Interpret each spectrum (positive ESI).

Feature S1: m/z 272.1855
69.0703  9 C5H9+
81.0701  28 C6H9+ (C8H17NO4 lost)
83.0857  10 C6H11+ (C8H15NO4 lost)
95.0857  33 C7H11+ (C7H15NO4 lost)
97.1014  8 C7H13+ (C7H13NO4 lost)
107.0858  9 C8H11+ (C6H15NO4 lost)
109.1016  32 C8H13+ (C6H13NO4 lost)
119.0860  10 C9H11+ (C5H15NO4 lost)
121.1016  11 C9H13+ (C5H13NO4 lost)
135.1176  9 C10H15+ (C4H11NO4 lost)
149.1326  18 C11H17+ (C3H9NO4 lost)
161.1327  8 C12H17+ (C2H9NO4 lost)
191.1799  9
195.1387  100 C12H19O2+ (C2H7NO2 lost)
196.1420  9
201.1642  10
237.1850  45
255.1595  57 C14H23O4+ (NH3 lost)
Call: C14H26NO4+; most likely C14H22O4 as [M+NH4]+. No structure assigned. RT = 4.2 min

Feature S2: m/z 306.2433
90.9768  4
93.0699  1
95.0856  1
107.9670  1
166.9014  1
170.1392  1
220.9071  1
228.7822  1
246.2217  2 C17H28N+ (C2H4O2 lost)
260.0973  1
274.2169  31 C18H28NO+ (CH4O lost)
275.2208  4
306.2432  100 C19H32NO2+ (precursor)
Call: Ion formula C19H32NO2+; adduct and structure open. RT = 4.2 min

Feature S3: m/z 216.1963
80.9481  75
81.0701  25 C6H9+ (C6H17NO2 lost)
90.9768  24
92.9499  6
95.0857  6 C7H11+ (C5H15NO2 lost)
97.1014  8 C7H13+ (C5H13NO2 lost)
102.0553  21
107.0858  16 C8H11+ (C4H15NO2 lost)
121.1016  8 C9H13+ (C3H13NO2 lost)
123.1176  6 C9H15+ (C3H11NO2 lost)
133.9269  5
151.9412  21
153.9367  14
163.1483  16 C12H19+ (2 H2O + NH3 lost)
176.9723  6
189.0877  15
199.1701  100 C12H23O2+ (NH3 lost)
200.1734  14
Call: Ion formula C12H26NO2+; adduct and structure open. RT = 4.2 min

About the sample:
Source: Mus musculus
MS platform: Q Exactive
Time: 10 weeks
Material: blood plasma
Dataset: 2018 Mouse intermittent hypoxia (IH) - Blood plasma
